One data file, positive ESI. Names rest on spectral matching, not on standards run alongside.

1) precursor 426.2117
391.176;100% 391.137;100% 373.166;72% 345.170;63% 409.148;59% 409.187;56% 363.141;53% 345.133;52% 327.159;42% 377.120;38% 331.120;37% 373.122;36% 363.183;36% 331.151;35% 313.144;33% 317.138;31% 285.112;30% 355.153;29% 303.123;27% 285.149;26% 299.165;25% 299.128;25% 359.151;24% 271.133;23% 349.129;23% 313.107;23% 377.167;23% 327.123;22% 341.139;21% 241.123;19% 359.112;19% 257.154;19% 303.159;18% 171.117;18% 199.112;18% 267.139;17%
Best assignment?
Ion C21H32NO8+, likely [M+NH4]+ of C21H28O8; structure open. Confidence 0.97. Elutes at 335 s.
Peak assignments: 171.117 C13H15+ | 199.112 C14H15O+ | 257.154 C17H21O2+ | 267.139 C18H19O2+ | 285.149 C18H21O3+ | 299.128 C18H19O4+ | 299.165 C19H23O3+ | 303.159 C18H23O4+ | 313.107 C18H17O5+ | 313.144 C19H21O4+ | 317.138 C18H21O5+ | 327.123 C19H19O5+ (loss of C2H13NO3) | 327.159 C20H23O4+ (loss of CH9NO4) | 341.139 C20H21O5+ (loss of CH11NO3) | 345.133 C19H21O6+ (loss of C2H11NO2) | 345.170 C20H25O5+ (loss of CH7NO3) | 349.129 C18H21O7+ (loss of C3H11NO) | 355.153 C21H23O5+ (loss of H9NO3) | 373.166 C21H25O6+ (loss of 2 H2O + NH3) | 391.176 C21H27O7+ (loss of H2O + NH3) | 409.187 C21H29O8+ (loss of NH3)

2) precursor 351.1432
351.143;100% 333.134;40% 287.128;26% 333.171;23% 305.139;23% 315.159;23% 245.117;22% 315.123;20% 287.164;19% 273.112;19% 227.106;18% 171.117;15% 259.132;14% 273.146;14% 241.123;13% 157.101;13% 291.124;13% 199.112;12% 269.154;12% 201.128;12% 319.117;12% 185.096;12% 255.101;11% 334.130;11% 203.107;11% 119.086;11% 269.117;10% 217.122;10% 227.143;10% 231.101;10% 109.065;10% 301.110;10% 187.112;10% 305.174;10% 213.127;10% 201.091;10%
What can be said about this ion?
Ion formula C18H23O7+; adduct and structure open. Confidence 0.99. Elutes at 335 s.
Peak assignments: 109.065 C7H9O+ | 119.086 C9H11+ | 157.101 C12H13+ | 171.117 C13H15+ | 185.096 C13H13O+ | 187.112 C13H15O+ | 199.112 C14H15O+ | 201.091 C13H13O2+ | 201.128 C14H17O+ | 203.107 C13H15O2+ | 213.127 C15H17O+ | 217.122 C14H17O2+ | 227.106 C15H15O2+ | 227.143 C16H19O+ | 231.101 C14H15O3+ | 241.123 C16H17O2+ | 245.117 C15H17O3+ | 255.101 C16H15O3+ (loss of C2H8O4) | 259.132 C16H19O3+ (loss of C2H4O4) | 269.117 C17H17O3+ (loss of CH6O4) | 273.112 C16H17O4+ (loss of C2H6O3) | 287.128 C17H19O4+ (loss of CH2O2 + H2O) | 291.124 C16H19O5+ (loss of C2H4O2) | 305.139 C17H21O5+ (loss of CH2O2) | 315.123 C18H19O5+ (loss of 2 H2O) | 319.117 C17H19O6+ (loss of CH4O) | 333.134 C18H21O6+ (loss of H2O) | 351.143 precursor

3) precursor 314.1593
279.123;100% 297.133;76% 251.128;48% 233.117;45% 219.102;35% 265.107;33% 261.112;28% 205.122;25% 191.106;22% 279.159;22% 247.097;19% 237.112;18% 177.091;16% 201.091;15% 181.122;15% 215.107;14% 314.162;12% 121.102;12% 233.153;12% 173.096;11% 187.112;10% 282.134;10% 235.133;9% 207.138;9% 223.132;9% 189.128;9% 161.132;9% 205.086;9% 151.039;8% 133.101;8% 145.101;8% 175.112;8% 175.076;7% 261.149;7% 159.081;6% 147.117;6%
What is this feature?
Ion C15H24NO6+, likely [M+NH4]+ of C15H20O6; structure open. Confidence 0.95. Elutes at 337 s.
Peak assignments: 121.102 C9H13+ | 133.101 C10H13+ | 145.101 C11H13+ | 147.117 C11H15+ | 151.039 C8H7O3+ | 159.081 C11H11O+ | 161.132 C12H17+ | 173.096 C12H13O+ | 175.112 C12H15O+ | 177.091 C11H13O2+ | 181.122 C11H17O2+ | 187.112 C13H15O+ | 189.128 C13H17O+ | 191.106 C12H15O2+ | 201.091 C13H13O2+ | 205.086 C12H13O3+ | 205.122 C13H17O2+ | 207.138 C13H19O2+ | 215.107 C14H15O2+ (loss of CH9NO4) | 219.102 C13H15O3+ (loss of C2H9NO3) | 223.132 C13H19O3+ (loss of C2H5NO3) | 233.117 C14H17O3+ (loss of CH7NO3) | 235.133 C14H19O3+ (loss of CH5NO3) | 237.112 C13H17O4+ (loss of C2H7NO2) | 247.097 C14H15O4+ (loss of CH9NO2) | 251.128 C14H19O4+ (loss of CH5NO2) | 261.112 C15H17O4+ (loss of 2 H2O + NH3) | 265.107 C14H17O5+ (loss of CH7NO) | 279.123 C15H19O5+ (loss of H2O + NH3) | 282.134 C14H20NO5+ (loss of CH4O) | 297.133 C15H21O6+ (loss of NH3) | 314.162 precursor

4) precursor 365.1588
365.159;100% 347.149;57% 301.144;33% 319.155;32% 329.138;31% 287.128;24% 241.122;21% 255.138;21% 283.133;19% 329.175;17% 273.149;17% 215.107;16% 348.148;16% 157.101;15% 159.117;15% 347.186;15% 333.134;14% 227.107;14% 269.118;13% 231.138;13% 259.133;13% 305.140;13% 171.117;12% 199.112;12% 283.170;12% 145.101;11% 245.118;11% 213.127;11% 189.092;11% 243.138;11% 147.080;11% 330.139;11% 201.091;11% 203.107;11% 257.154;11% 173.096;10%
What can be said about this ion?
Ion formula C19H25O7+; adduct and structure open. Confidence 1.00. Elutes at 337 s.
Peak assignments: 145.101 C11H13+ | 147.080 C10H11O+ | 157.101 C12H13+ | 159.117 C12H15+ | 171.117 C13H15+ | 173.096 C12H13O+ | 189.092 C12H13O2+ | 199.112 C14H15O+ | 201.091 C13H13O2+ | 203.107 C13H15O2+ | 213.127 C15H17O+ | 215.107 C14H15O2+ | 227.107 C15H15O2+ | 231.138 C15H19O2+ | 241.122 C16H17O2+ | 243.138 C16H19O2+ | 245.118 C15H17O3+ | 255.138 C17H19O2+ | 257.154 C17H21O2+ | 259.133 C16H19O3+ | 269.118 C17H17O3+ (loss of C2H8O4) | 273.149 C17H21O3+ (loss of C2H4O4) | 283.133 C18H19O3+ (loss of CH6O4) | 287.128 C17H19O4+ (loss of C2H6O3) | 301.144 C18H21O4+ (loss of CH2O2 + H2O) | 319.155 C18H23O5+ (loss of CH2O2) | 329.138 C19H21O5+ (loss of 2 H2O) | 333.134 C18H21O6+ (loss of CH4O) | 347.149 C19H23O6+ (loss of H2O) | 365.159 precursor

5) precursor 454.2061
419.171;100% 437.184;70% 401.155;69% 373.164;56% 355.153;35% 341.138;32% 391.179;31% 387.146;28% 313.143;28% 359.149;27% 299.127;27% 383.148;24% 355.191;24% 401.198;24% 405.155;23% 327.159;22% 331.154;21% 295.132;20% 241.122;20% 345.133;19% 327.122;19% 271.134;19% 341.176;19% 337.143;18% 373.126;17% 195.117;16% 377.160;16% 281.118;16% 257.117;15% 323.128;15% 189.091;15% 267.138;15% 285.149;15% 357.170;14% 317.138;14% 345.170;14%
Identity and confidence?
Ion C22H32NO9+, likely [M+NH4]+ of C22H28O9; structure open. Likely class: Prenol lipids. Confidence 0.94. Elutes at 339 s.
Peak assignments: 189.091 C12H13O2+ | 195.117 C15H15+ | 241.122 C16H17O2+ | 257.117 C16H17O3+ | 271.134 C17H19O3+ | 285.149 C18H21O3+ | 313.143 C19H21O4+ | 317.138 C18H21O5+ | 323.128 C20H19O4+ | 327.122 C19H19O5+ | 327.159 C20H23O4+ | 331.154 C19H23O5+ | 337.143 C21H21O4+ | 341.138 C20H21O5+ | 341.176 C21H25O4+ | 345.133 C19H21O6+ | 345.170 C20H25O5+ | 357.170 C21H25O5+ (loss of CH7NO4) | 359.149 C20H23O6+ (loss of C2H9NO3) | 373.164 C21H25O6+ (loss of CH7NO3) | 377.160 C20H25O7+ (loss of C2H7NO2) | 383.148 C22H23O6+ (loss of H9NO3) | 387.146 C21H23O7+ (loss of CH9NO2) | 405.155 C21H25O8+ (loss of CH7NO) | 419.171 C22H27O8+ (loss of H2O + NH3)

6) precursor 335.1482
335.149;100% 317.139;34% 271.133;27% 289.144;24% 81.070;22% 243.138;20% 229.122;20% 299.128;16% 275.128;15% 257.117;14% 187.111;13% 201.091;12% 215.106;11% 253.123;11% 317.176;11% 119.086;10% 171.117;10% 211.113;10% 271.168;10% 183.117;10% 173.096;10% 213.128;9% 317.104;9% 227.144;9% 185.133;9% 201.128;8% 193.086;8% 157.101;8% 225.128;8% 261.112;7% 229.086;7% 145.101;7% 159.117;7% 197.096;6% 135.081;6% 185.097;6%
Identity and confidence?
Ion formula C18H23O6+; adduct and structure open. Confidence 1.00. Elutes at 342 s.
Peak assignments: 81.070 C6H9+ | 119.086 C9H11+ | 135.081 C9H11O+ | 145.101 C11H13+ | 157.101 C12H13+ | 159.117 C12H15+ | 171.117 C13H15+ | 173.096 C12H13O+ | 183.117 C14H15+ | 185.097 C13H13O+ | 185.133 C14H17+ | 187.111 C13H15O+ | 193.086 C11H13O3+ | 197.096 C14H13O+ | 201.091 C13H13O2+ | 201.128 C14H17O+ | 211.113 C15H15O+ | 213.128 C15H17O+ | 225.128 C16H17O+ | 227.144 C16H19O+ | 229.086 C14H13O3+ | 229.122 C15H17O2+ | 243.138 C16H19O2+ (loss of C2H4O4) | 253.123 C17H17O2+ (loss of CH6O4) | 257.117 C16H17O3+ (loss of C2H6O3) | 261.112 C15H17O4+ (loss of C3H6O2) | 271.133 C17H19O3+ (loss of CH2O2 + H2O) | 275.128 C16H19O4+ (loss of C2H4O2) | 289.144 C17H21O4+ (loss of CH2O2) | 299.128 C18H19O4+ (loss of 2 H2O) | 317.139 C18H21O5+ (loss of H2O) | 335.149 precursor

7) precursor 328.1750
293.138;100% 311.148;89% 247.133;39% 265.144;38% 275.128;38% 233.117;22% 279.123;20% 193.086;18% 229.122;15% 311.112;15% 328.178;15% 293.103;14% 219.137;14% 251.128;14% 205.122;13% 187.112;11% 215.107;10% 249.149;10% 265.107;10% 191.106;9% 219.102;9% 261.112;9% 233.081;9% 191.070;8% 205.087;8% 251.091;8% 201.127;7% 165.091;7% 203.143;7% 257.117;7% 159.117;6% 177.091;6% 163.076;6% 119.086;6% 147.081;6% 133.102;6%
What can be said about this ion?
Ion C16H26NO6+, likely [M+NH4]+ of C16H22O6; structure open. Confidence 0.99. Elutes at 343 s.
Peak assignments: 119.086 C9H11+ | 133.102 C10H13+ | 147.081 C10H11O+ | 159.117 C12H15+ | 163.076 C10H11O2+ | 165.091 C10H13O2+ | 177.091 C11H13O2+ | 187.112 C13H15O+ | 191.106 C12H15O2+ | 193.086 C11H13O3+ | 201.127 C14H17O+ | 203.143 C14H19O+ | 205.122 C13H17O2+ | 215.107 C14H15O2+ | 219.102 C13H15O3+ | 229.122 C15H17O2+ (loss of CH9NO4) | 233.081 C13H13O4+ (loss of C3H13NO2) | 233.117 C14H17O3+ (loss of C2H9NO3) | 247.133 C15H19O3+ (loss of CH7NO3) | 249.149 C15H21O3+ (loss of CH5NO3) | 251.091 C13H15O5+ (loss of C3H11NO) | 251.128 C14H19O4+ (loss of C2H7NO2) | 257.117 C16H17O3+ (loss of H9NO3) | 261.112 C15H17O4+ (loss of CH9NO2) | 265.107 C14H17O5+ (loss of C2H9NO) | 265.144 C15H21O4+ (loss of CH5NO2) | 275.128 C16H19O4+ (loss of 2 H2O + NH3) | 279.123 C15H19O5+ (loss of CH7NO) | 293.138 C16H21O5+ (loss of H2O + NH3) | 311.148 C16H23O6+ (loss of NH3) | 328.178 precursor

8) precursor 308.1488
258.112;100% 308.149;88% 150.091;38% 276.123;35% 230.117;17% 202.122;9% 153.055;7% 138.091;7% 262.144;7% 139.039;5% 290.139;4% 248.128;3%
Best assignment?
Ion C16H22NO5+, likely [M+H]+ of C16H21NO5; structure open. Confidence 0.91. Elutes at 346 s.
Peak assignments: 138.091 C8H12NO+ | 139.039 C7H7O3+ | 150.091 C9H12NO+ | 153.055 C8H9O3+ | 202.122 C13H16NO+ | 230.117 C14H16NO2+ (loss of C2H6O3) | 258.112 C15H16NO3+ (loss of CH6O2) | 262.144 C15H20NO3+ (loss of CH2O2) | 276.123 C15H18NO4+ (loss of CH4O) | 290.139 C16H20NO4+ (loss of H2O) | 308.149 precursor

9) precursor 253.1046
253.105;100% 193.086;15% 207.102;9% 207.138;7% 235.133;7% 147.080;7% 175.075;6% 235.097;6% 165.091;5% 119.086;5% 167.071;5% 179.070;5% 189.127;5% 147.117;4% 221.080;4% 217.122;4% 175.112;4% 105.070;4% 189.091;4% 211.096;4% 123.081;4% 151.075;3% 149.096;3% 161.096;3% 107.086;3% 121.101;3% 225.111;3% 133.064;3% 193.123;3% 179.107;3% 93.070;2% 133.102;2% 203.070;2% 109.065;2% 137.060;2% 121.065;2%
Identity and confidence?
Ion C11H18NaO5+, likely [M+Na]+ of C11H18O5; structure open. This ion alone may not settle the call. Confidence 0.92. Elutes at 351 s.
Peak assignments: 93.070 C7H9+ | 105.070 C8H9+ | 107.086 C8H11+ | 109.065 C7H9O+ | 119.086 C9H11+ | 121.065 C8H9O+ | 121.101 C9H13+ | 123.081 C8H11O+ | 133.064 C9H9O+ | 133.102 C10H13+ | 137.060 C8H9O2+ | 147.080 C10H11O+ | 149.096 C10H13O+ | 151.075 C9H11O2+ | 161.096 C11H13O+ (loss of H5NaO4) | 165.091 C10H13O2+ (loss of CH5NaO3) | 167.071 C9H11O3+ (loss of C2H7NaO2) | 175.075 C11H11O2+ (loss of H7NaO3) | 179.070 C10H11O3+ (loss of CH7NaO2) | 179.107 C11H15O2+ (loss of H3NaO3) | 193.086 C11H13O3+ (loss of H5NaO2) | 211.096 C11H15O4+ (loss of H3NaO) | 253.105 precursor

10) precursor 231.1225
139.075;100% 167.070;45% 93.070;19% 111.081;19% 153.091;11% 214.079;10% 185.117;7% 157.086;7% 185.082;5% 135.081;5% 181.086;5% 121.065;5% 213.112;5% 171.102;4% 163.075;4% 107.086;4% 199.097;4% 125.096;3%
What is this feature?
Ion C11H19O5+, likely [M+H]+ of C11H18O5; structure open. Confidence 0.96. Elutes at 353 s.
Peak assignments: 93.070 C7H9+ | 111.081 C7H11O+ | 121.065 C8H9O+ | 135.081 C9H11O+ (loss of C2H8O4) | 139.075 C8H11O2+ (loss of C3H8O3) | 153.091 C9H13O2+ (loss of C2H6O3) | 157.086 C8H13O3+ (loss of C3H6O2) | 163.075 C10H11O2+ (loss of CH8O3) | 167.070 C9H11O3+ (loss of C2H8O2) | 171.102 C9H15O3+ (loss of C2H4O2) | 181.086 C10H13O3+ (loss of CH6O2) | 185.082 C9H13O4+ (loss of C2H6O) | 185.117 C10H17O3+ (loss of CH2O2) | 213.112 C11H17O4+ (loss of H2O)
Possible structures for C11H18O5 [M+H]+ (probability): dimethyl 4-oxononanedioate, COC(=O)CCCCC(=O)CCC(=O)OC, p=0.18 | none of these, p=0.82

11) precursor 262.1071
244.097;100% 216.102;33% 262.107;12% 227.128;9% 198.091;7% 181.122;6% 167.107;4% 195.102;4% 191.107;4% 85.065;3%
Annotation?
Ion C14H16NO4+, likely [M+H]+ of C14H15NO4; structure open. Confidence 0.91. Elutes at 356 s.
Peak assignments: 198.091 C13H12NO+ (loss of CH2O2 + H2O) | 216.102 C13H14NO2+ (loss of CH2O2) | 244.097 C14H14NO3+ (loss of H2O) | 262.107 precursor
Possible structures for C14H15NO4 [M+H]+ (probability): O=c1ccn(CCO)c(C(O)c2ccccc2)c1O, p=0.17 | CC(=Cc1ccc2c(c1)C(C)(C)OC(=O)N2)C(=O)O, p=0.03 | none of these, p=0.80

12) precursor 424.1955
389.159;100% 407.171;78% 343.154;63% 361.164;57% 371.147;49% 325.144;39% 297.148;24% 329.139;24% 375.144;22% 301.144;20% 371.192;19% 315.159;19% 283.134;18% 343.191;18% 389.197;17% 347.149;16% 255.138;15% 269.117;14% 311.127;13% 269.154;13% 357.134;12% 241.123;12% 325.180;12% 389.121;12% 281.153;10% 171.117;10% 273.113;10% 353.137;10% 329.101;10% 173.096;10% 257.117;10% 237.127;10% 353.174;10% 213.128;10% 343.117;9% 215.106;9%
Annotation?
Ion C21H30NO8+, likely [M+NH4]+ of C21H26O8; structure open. Confidence 0.94. Elutes at 357 s.
Peak assignments: 171.117 C13H15+ | 173.096 C12H13O+ | 213.128 C15H17O+ | 215.106 C14H15O2+ | 241.123 C16H17O2+ | 255.138 C17H19O2+ | 257.117 C16H17O3+ | 269.154 C18H21O2+ | 273.113 C16H17O4+ | 281.153 C19H21O2+ | 283.134 C18H19O3+ | 297.148 C19H21O3+ | 301.144 C18H21O4+ | 311.127 C19H19O4+ | 315.159 C19H23O4+ | 325.144 C20H21O4+ (loss of CH9NO4) | 329.101 C18H17O6+ (loss of C3H13NO2) | 329.139 C19H21O5+ (loss of C2H9NO3) | 343.117 C19H19O6+ (loss of C2H11NO2) | 343.154 C20H23O5+ (loss of CH7NO3) | 347.149 C19H23O6+ (loss of C2H7NO2) | 357.134 C20H21O6+ (loss of CH9NO2) | 361.164 C20H25O6+ (loss of CH5NO2) | 375.144 C20H23O7+ (loss of CH7NO) | 389.159 C21H25O7+ (loss of H2O + NH3) | 407.171 C21H27O8+ (loss of NH3)

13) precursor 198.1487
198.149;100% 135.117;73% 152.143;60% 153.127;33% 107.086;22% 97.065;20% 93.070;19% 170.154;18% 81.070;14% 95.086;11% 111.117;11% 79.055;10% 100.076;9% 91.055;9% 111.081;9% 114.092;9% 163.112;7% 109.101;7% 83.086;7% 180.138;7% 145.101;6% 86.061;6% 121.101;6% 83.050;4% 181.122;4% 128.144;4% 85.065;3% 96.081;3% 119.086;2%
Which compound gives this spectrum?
Ion formula C11H20NO2+; adduct and structure open. Confidence 1.00. Elutes at 358 s.
Peak assignments: 79.055 C6H7+ | 81.070 C6H9+ | 83.050 C5H7O+ | 83.086 C6H11+ | 85.065 C5H9O+ | 86.061 C4H8NO+ | 91.055 C7H7+ | 93.070 C7H9+ | 95.086 C7H11+ | 96.081 C6H10N+ | 97.065 C6H9O+ | 100.076 C5H10NO+ (loss of C6H10O) | 107.086 C8H11+ (loss of C3H9NO2) | 109.101 C8H13+ (loss of C3H7NO2) | 111.081 C7H11O+ (loss of C4H9NO) | 111.117 C8H15+ (loss of C3H5NO2) | 114.092 C6H12NO+ (loss of C5H8O) | 121.101 C9H13+ (loss of C2H7NO2) | 128.144 C8H18N+ (loss of C3H2O2) | 135.117 C10H15+ (loss of CH5NO2) | 145.101 C11H13+ (loss of 2 H2O + NH3) | 152.143 C10H18N+ (loss of CH2O2) | 153.127 C10H17O+ (loss of CH3NO) | 163.112 C11H15O+ (loss of H2O + NH3) | 170.154 C10H20NO+ (loss of CO) | 180.138 C11H18NO+ (loss of H2O) | 181.122 C11H17O2+ (loss of NH3) | 198.149 precursor

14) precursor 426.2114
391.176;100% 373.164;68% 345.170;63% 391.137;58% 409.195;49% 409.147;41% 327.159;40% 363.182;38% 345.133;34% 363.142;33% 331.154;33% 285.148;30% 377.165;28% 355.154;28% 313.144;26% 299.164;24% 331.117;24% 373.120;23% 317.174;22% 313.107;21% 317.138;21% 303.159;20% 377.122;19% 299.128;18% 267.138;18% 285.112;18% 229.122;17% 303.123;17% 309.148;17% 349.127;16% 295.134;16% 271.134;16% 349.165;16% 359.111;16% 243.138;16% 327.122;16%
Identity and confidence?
Ion C21H32NO8+, likely [M+NH4]+ of C21H28O8; structure open. Confidence 0.97. Elutes at 361 s.
Peak assignments: 229.122 C15H17O2+ | 243.138 C16H19O2+ | 267.138 C18H19O2+ | 285.148 C18H21O3+ | 295.134 C19H19O3+ | 299.128 C18H19O4+ | 299.164 C19H23O3+ | 303.159 C18H23O4+ | 309.148 C20H21O3+ | 313.107 C18H17O5+ | 313.144 C19H21O4+ | 317.138 C18H21O5+ | 317.174 C19H25O4+ | 327.122 C19H19O5+ (loss of C2H13NO3) | 327.159 C20H23O4+ (loss of CH9NO4) | 331.117 C18H19O6+ (loss of C3H13NO2) | 331.154 C19H23O5+ (loss of C2H9NO3) | 345.133 C19H21O6+ (loss of C2H11NO2) | 345.170 C20H25O5+ (loss of CH7NO3) | 349.127 C18H21O7+ (loss of C3H11NO) | 349.165 C19H25O6+ (loss of C2H7NO2) | 355.154 C21H23O5+ (loss of H9NO3) | 363.182 C20H27O6+ (loss of CH5NO2) | 373.164 C21H25O6+ (loss of 2 H2O + NH3) | 391.176 C21H27O7+ (loss of H2O + NH3)

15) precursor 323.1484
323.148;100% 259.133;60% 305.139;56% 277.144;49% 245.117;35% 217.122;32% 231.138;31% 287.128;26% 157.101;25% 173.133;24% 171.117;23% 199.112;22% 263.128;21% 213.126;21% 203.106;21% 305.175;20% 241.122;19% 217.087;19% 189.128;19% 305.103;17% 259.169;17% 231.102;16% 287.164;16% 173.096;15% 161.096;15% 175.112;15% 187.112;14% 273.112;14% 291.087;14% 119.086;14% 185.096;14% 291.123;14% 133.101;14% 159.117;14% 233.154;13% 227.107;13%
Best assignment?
Ion formula C17H23O6+; adduct and structure open. Confidence 1.00. Elutes at 363 s.
Peak assignments: 119.086 C9H11+ | 133.101 C10H13+ | 157.101 C12H13+ | 159.117 C12H15+ | 161.096 C11H13O+ | 171.117 C13H15+ | 173.096 C12H13O+ | 173.133 C13H17+ | 175.112 C12H15O+ | 185.096 C13H13O+ | 187.112 C13H15O+ | 189.128 C13H17O+ | 199.112 C14H15O+ | 203.106 C13H15O2+ | 217.087 C13H13O3+ | 217.122 C14H17O2+ | 227.107 C15H15O2+ (loss of C2H8O4) | 231.102 C14H15O3+ (loss of C3H8O3) | 231.138 C15H19O2+ (loss of C2H4O4) | 233.154 C15H21O2+ (loss of C2H2O4) | 245.117 C15H17O3+ (loss of C2H6O3) | 259.133 C16H19O3+ (loss of CH2O2 + H2O) | 263.128 C15H19O4+ (loss of C2H4O2) | 273.112 C16H17O4+ (loss of CH6O2) | 277.144 C16H21O4+ (loss of CH2O2) | 287.128 C17H19O4+ (loss of 2 H2O) | 291.123 C16H19O5+ (loss of CH4O) | 305.139 C17H21O5+ (loss of H2O) | 323.148 precursor

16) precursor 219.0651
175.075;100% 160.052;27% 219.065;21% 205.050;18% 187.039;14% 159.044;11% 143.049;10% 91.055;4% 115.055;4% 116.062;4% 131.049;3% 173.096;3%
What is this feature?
Ion formula C12H11O4+; adduct and structure open. Confidence 1.00. Elutes at 364 s.
Peak assignments: 91.055 C7H7+ | 143.049 C10H7O+ (loss of C2H4O3) | 159.044 C10H7O2+ (loss of C2H4O2) | 160.052 C10H8O2+• | 175.075 C11H11O2+ (loss of CO2) | 187.039 C11H7O3+ (loss of CH4O) | 205.050 C11H9O4+ (loss of CH2) | 219.065 precursor

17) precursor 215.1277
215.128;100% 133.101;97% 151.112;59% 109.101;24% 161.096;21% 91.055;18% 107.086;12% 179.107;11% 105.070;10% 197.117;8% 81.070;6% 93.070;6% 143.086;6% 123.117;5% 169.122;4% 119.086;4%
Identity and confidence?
Formula C11H18O4, ion [M+H]+. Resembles 2-Undecenedioic acid (O=C(O)C=CCCCCCCCC(=O)O) but not peak for peak; possibly an isomer. Shorthand FA 11:2;O2. Class: Fatty Acyls. Elutes at 365 s.
Peak assignments: 81.070 C6H9+ | 91.055 C7H7+ | 93.070 C7H9+ | 105.070 C8H9+ | 107.086 C8H11+ | 109.101 C8H13+ | 123.117 C9H15+ (loss of C2H4O4) | 133.101 C10H13+ (loss of CH6O4) | 151.112 C10H15O+ (loss of CH2O2 + H2O) | 215.128 precursor

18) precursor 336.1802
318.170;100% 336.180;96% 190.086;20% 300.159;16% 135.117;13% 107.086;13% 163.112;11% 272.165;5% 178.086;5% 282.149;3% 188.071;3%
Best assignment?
Ion formula C18H26NO5+; adduct and structure open. Confidence 1.00. Elutes at 366 s.
Peak assignments: 107.086 C8H11+ | 135.117 C10H15+ | 163.112 C11H15O+ | 178.086 C10H12NO2+ | 190.086 C11H12NO2+ | 272.165 C17H22NO2+ (loss of CH2O2 + H2O) | 300.159 C18H22NO3+ (loss of 2 H2O) | 318.170 C18H24NO4+ (loss of H2O) | 336.180 precursor

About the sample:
Source given for the study: environmental samples
MS platform: Q Exactive
Study design: Marine dissolved organic matter from surface seawater at a pier was analysed by two-dimensional LC-MS/MS. Fractions from the first-dimension separation and pooled samples were measured, with blanks for background.
Material: seawater dissolved organic matter
Setting: surface seawater, pier
Method: acidic mobile phase
Dataset: 2D-DOM I
Accession: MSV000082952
